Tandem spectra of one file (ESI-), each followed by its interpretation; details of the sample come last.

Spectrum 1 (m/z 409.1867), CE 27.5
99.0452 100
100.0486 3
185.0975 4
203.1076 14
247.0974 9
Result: C21H29O8-; most likely C21H30O8 as [M-H]-. No structure assigned. Likely class: Prenol lipids.
Annotated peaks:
  99.0452 C5H7O2-
  203.1076 C13H15O2-
  247.0974 C14H15O4-

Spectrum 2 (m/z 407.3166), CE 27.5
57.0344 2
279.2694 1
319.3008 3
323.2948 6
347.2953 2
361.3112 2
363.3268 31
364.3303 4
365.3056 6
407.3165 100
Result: The ion is C25H43O4-.
Annotated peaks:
  57.0344 C3H5O-
  279.2694 C19H35O-
  319.3008 C22H39O- (loss of C3H4O3)
  361.3112 C24H41O2- (loss of CH2O2)
  363.3268 C24H43O2- (loss of CO2)
  407.3165 precursor

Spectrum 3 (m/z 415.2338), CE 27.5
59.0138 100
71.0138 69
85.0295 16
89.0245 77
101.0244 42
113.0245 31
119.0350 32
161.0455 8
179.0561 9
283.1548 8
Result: The ion is C21H35O8-. Likely class: Prenol lipids.
Annotated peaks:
  59.0138 C2H3O2-
  71.0138 C3H3O2-
  85.0295 C4H5O2-
  89.0245 C3H5O3-
  101.0244 C4H5O3-
  113.0245 C5H5O3-
  119.0350 C4H7O4-
  161.0455 C6H9O5-
  179.0561 C6H11O6-

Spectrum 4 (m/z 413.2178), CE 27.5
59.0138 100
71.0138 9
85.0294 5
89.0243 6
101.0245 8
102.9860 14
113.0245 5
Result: C21H33O8-; most likely C21H34O8 as [M-H]-. No structure assigned.
Possible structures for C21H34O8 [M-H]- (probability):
  CC(=O)OC1C(OC(C)CCC2C(C)=CC(=O)CC2(C)C)OC(CO)C(O)C1O (in silico): 0.10
  not listed: 0.90
Annotated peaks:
  59.0138 C2H3O2-
  71.0138 C3H3O2-
  85.0294 C4H5O2-
  89.0243 C3H5O3-
  101.0245 C4H5O3-
  113.0245 C5H5O3-

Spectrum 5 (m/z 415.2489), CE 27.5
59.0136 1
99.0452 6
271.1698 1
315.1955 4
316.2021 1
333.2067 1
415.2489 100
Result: The ion is C25H35O5-. Likely class: Prenol lipids.
Annotated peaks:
  59.0136 C2H3O2-
  99.0452 C5H7O2-
  415.2489 precursor

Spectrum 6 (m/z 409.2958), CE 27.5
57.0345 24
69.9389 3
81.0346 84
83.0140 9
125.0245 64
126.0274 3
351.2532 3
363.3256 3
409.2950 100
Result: C24H41O5-; most likely C24H42O5 as [M-H]-. No structure assigned. Likely class: Fatty Acyls.
Possible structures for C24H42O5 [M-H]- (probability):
  CCCCCCCCCCCCCCCC(O)CC(O)Cc1cc(O)cc(=O)o1 (in silico): 0.11
  CCCCCCC(O)CCCCCCCCCCC(O)Cc1cc(O)cc(=O)o1 (in silico): 0.04
  not listed: 0.85
Annotated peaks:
  57.0345 C3H5O-
  81.0346 C5H5O-
  83.0140 C4H3O2-
  125.0245 C6H5O3-
  409.2950 precursor

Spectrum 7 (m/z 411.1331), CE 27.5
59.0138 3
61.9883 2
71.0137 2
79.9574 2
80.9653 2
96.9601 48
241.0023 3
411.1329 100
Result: C16H27O10S-; most likely C16H28O10S as [M-H]-. No structure assigned.
Annotated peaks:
  59.0138 C2H3O2-
  96.9601 HO4S-
  241.0023 C6H9O8S-
  411.1329 precursor

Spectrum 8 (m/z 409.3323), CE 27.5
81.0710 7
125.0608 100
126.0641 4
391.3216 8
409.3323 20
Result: C25H45O4-; most likely C25H46O4 as [M-H]-. No structure assigned.
Possible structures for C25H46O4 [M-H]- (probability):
  2-[(2S,5S)-2,5-dihydroxyicosyl]-2,3-dihydropyran-6-one, CCCCCCCCCCCCCCCC(O)CCC(O)CC1CC=CC(=O)O1: 0.24
  2-[(3R,5S)-3,5-dihydroxyicosyl]-2,3-dihydropyran-6-one, CCCCCCCCCCCCCCCC(O)CC(O)CCC1CC=CC(=O)O1: 0.06
  not listed: 0.70
Annotated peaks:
  81.0710 C6H9-
  125.0608 C7H9O2-
  409.3323 precursor

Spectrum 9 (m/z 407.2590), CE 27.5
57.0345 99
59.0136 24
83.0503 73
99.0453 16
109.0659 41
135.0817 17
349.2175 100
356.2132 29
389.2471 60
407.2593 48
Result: C27H35O3-; most likely C27H36O3 as [M-H]-. No structure assigned.
Annotated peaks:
  57.0345 C3H5O-
  59.0136 C2H3O2-
  83.0503 C5H7O-
  99.0453 C5H7O2-
  109.0659 C7H9O-
  135.0817 C9H11O-
  349.2175 C24H29O2- (loss of C3H6O)
  407.2593 precursor

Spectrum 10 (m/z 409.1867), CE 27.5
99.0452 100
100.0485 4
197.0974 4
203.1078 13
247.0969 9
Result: C21H29O8-; most likely C21H30O8 as [M-H]-. No structure assigned. Likely class: Prenol lipids.
Annotated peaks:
  99.0452 C5H7O2-
  197.0974 C14H13O-
  203.1078 C13H15O2-

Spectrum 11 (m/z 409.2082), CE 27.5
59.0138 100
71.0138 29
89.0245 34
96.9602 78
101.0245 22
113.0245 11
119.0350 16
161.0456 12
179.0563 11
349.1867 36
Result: The ion is C18H33O10-.
Annotated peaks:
  59.0138 C2H3O2-
  71.0138 C3H3O2-
  89.0245 C3H5O3-
  101.0245 C4H5O3-
  113.0245 C5H5O3-
  119.0350 C4H7O4-
  161.0456 C6H9O5-
  179.0563 C6H11O6-

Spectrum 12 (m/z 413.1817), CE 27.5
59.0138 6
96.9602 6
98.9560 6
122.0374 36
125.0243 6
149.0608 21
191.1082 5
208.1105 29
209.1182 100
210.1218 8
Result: C20H29O9-; most likely C20H30O9 as [M-H]-. No structure assigned.
Annotated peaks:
  59.0138 C2H3O2-
  122.0374 C7H6O2-•
  125.0243 C6H5O3-
  149.0608 C9H9O2-
  191.1082 C12H15O2-
  208.1105 C12H16O3-•
  209.1182 C12H17O3-

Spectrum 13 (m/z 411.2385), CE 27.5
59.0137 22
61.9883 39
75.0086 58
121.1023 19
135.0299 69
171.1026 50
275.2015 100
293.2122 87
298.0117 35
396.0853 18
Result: The ion is C22H35O7-.
Annotated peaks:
  59.0137 C2H3O2-
  75.0086 C2H3O3-
  121.1023 C9H13-
  135.0299 C4H7O5-
  171.1026 C9H15O3-
  275.2015 C18H27O2-
  293.2122 C18H29O3-

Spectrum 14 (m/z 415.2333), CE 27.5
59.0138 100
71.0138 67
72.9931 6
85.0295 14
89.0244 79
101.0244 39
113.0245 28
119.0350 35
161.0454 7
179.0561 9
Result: C21H35O8-; most likely C21H36O8 as [M-H]-. No structure assigned. Likely class: Prenol lipids.
Annotated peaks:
  59.0138 C2H3O2-
  71.0138 C3H3O2-
  72.9931 C2HO3-
  85.0295 C4H5O2-
  89.0244 C3H5O3-
  101.0244 C4H5O3-
  113.0245 C5H5O3-
  119.0350 C4H7O4-
  161.0454 C6H9O5-
  179.0561 C6H11O6-

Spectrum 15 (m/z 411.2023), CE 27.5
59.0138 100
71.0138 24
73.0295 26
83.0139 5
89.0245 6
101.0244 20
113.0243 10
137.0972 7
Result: C21H31O8-; most likely C21H32O8 as [M-H]-. No structure assigned.
Possible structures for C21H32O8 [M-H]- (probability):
  CC(=O)OCC1OC(OC(C)C=CC2C(C)=CC(=O)CC2(C)C)C(O)C(O)C1O: 0.29
  CC(=O)OC1C(OC(C)C=CC2C(C)=CC(=O)CC2(C)C)OC(CO)C(O)C1O (in silico): 0.03
  not listed: 0.68
Annotated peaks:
  59.0138 C2H3O2-
  71.0138 C3H3O2-
  73.0295 C3H5O2-
  83.0139 C4H3O2-
  89.0245 C3H5O3-
  101.0244 C4H5O3-
  113.0243 C5H5O3-
  137.0972 C9H13O-

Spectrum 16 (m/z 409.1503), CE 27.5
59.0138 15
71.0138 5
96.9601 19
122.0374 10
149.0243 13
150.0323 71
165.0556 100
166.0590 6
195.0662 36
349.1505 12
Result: C20H25O9-; most likely C20H26O9 as [M-H]-. No structure assigned.
Possible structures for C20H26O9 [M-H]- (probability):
  COc1cc(C(O)C(CO)Oc2ccc(C(O)C(O)CO)cc2OC)ccc1O: 0.49
  not listed: 0.51
Annotated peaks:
  59.0138 C2H3O2-
  71.0138 C3H3O2-
  149.0243 C8H5O3-
  150.0323 C8H6O3-•
  165.0556 C9H9O3-
  195.0662 C10H11O4-

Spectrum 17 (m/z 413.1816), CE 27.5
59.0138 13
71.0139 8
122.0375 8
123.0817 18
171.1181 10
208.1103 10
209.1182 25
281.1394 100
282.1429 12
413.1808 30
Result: C20H29O9-; most likely C20H30O9 as [M-H]-. No structure assigned.
Annotated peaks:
  59.0138 C2H3O2-
  71.0139 C3H3O2-
  123.0817 C8H11O-
  171.1181 C13H15-
  208.1103 C12H16O3-•
  209.1182 C12H17O3-
  281.1394 C15H21O5-
  413.1808 precursor

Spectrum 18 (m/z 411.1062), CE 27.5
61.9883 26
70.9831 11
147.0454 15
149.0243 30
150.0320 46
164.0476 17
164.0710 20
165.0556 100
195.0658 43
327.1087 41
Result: The ion is C16H24ClO10-.
Annotated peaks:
  147.0454 C9H7O2-
  149.0243 C8H5O3-
  150.0320 C8H6O3-•
  164.0476 C9H8O3-•
  165.0556 C9H9O3-
  327.1087 C15H19O8- (loss of CH5ClO2)

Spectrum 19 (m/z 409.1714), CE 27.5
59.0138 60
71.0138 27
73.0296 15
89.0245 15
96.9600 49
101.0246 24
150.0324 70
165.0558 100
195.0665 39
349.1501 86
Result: The ion is C17H29O11-.
Annotated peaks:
  59.0138 C2H3O2-
  71.0138 C3H3O2-
  73.0296 C3H5O2-
  89.0245 C3H5O3-
  101.0246 C4H5O3-
  150.0324 C8H6O3-•
  165.0558 C9H9O3-
  195.0665 C10H11O4-

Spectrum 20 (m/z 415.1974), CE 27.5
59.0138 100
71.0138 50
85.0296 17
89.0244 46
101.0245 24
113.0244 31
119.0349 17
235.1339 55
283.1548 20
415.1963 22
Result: C20H31O9-; most likely C20H32O9 as [M-H]-. No structure assigned.
Annotated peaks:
  59.0138 C2H3O2-
  71.0138 C3H3O2-
  85.0296 C4H5O2-
  89.0244 C3H5O3-
  101.0245 C4H5O3-
  113.0244 C5H5O3-
  119.0349 C4H7O4-
  235.1339 C14H19O3-
  415.1963 precursor

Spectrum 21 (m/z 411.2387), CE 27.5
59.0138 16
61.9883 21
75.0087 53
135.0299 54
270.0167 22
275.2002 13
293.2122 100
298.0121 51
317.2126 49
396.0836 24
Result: The ion is C22H35O7-.
Annotated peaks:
  59.0138 C2H3O2-
  75.0087 C2H3O3-
  135.0299 C4H7O5-
  293.2122 C18H29O3-
  317.2126 C20H29O3- (loss of C2H6O4)

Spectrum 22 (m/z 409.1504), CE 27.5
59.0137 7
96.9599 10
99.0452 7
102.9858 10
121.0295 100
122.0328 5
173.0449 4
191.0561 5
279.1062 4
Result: The ion is C20H25O9-.
Annotated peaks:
  59.0137 C2H3O2-
  99.0452 C5H7O2-
  121.0295 C7H5O2-
  191.0561 C7H11O6-

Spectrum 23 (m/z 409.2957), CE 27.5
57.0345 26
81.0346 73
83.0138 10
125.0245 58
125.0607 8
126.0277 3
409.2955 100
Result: C24H41O5-; most likely C24H42O5 as [M-H]-. No structure assigned.
Possible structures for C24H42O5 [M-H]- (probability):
  CCCCCCCCCCCCCCCC(O)CC(O)Cc1cc(O)cc(=O)o1 (in silico): 0.11
  CCCCCCC(O)CCCCCCCCCCC(O)Cc1cc(O)cc(=O)o1 (in silico): 0.04
  not listed: 0.85
Annotated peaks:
  57.0345 C3H5O-
  81.0346 C5H5O-
  83.0138 C4H3O2-
  125.0245 C6H5O3-
  125.0607 C7H9O2-
  409.2955 precursor

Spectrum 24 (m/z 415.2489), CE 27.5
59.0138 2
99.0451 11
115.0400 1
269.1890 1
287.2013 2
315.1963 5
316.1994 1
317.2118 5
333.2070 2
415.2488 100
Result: The ion is C25H35O5-. Likely class: Prenol lipids.
Annotated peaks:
  59.0138 C2H3O2-
  99.0451 C5H7O2-
  115.0400 C5H7O3-
  415.2488 precursor

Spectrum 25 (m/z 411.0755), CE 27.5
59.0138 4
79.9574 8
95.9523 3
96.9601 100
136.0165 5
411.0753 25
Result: Formula only (level 4): C18H20O9S, [M-H]-.
Annotated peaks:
  59.0138 C2H3O2-
  96.9601 HO4S-
  411.0753 precursor

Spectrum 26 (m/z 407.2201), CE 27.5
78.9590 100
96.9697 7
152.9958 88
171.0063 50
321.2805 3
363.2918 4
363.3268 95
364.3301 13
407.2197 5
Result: [M-H]- of LPA 16:1, C19H37O7P.
Annotated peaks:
  78.9590 O3P-
  96.9697 H2O4P-
  152.9958 C3H6O5P-
  171.0063 C3H8O6P-
  407.2197 precursor

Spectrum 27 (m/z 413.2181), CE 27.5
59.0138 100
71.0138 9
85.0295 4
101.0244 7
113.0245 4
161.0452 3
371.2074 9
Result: The ion is C21H33O8-.
Annotated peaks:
  59.0138 C2H3O2-
  71.0138 C3H3O2-
  101.0244 C4H5O3-

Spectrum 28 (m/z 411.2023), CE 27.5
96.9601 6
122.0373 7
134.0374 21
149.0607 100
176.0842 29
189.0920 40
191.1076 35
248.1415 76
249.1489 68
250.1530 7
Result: C21H31O8-; most likely C21H32O8 as [M-H]-. No structure assigned.
Annotated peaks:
  134.0374 C8H6O2-•
  149.0607 C9H9O2-
  176.0842 C11H12O2-•
  189.0920 C12H13O2-
  191.1076 C12H15O2-

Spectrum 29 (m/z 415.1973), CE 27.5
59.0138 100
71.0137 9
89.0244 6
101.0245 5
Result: The ion is C20H31O9-.
Annotated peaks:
  59.0138 C2H3O2-
  71.0137 C3H3O2-
  89.0244 C3H5O3-
  101.0245 C4H5O3-

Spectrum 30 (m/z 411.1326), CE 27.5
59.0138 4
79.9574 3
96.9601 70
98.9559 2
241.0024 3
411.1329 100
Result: C16H27O10S-; most likely C16H28O10S as [M-H]-. No structure assigned.
Annotated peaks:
  59.0138 C2H3O2-
  96.9601 HO4S-
  241.0024 C6H9O8S-
  411.1329 precursor

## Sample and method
Study organism: Helianthus annuus
Instrument: Q Exactive
Title: Reference metabolome of Helianthus annuus, several tissues, redundant spectra removed
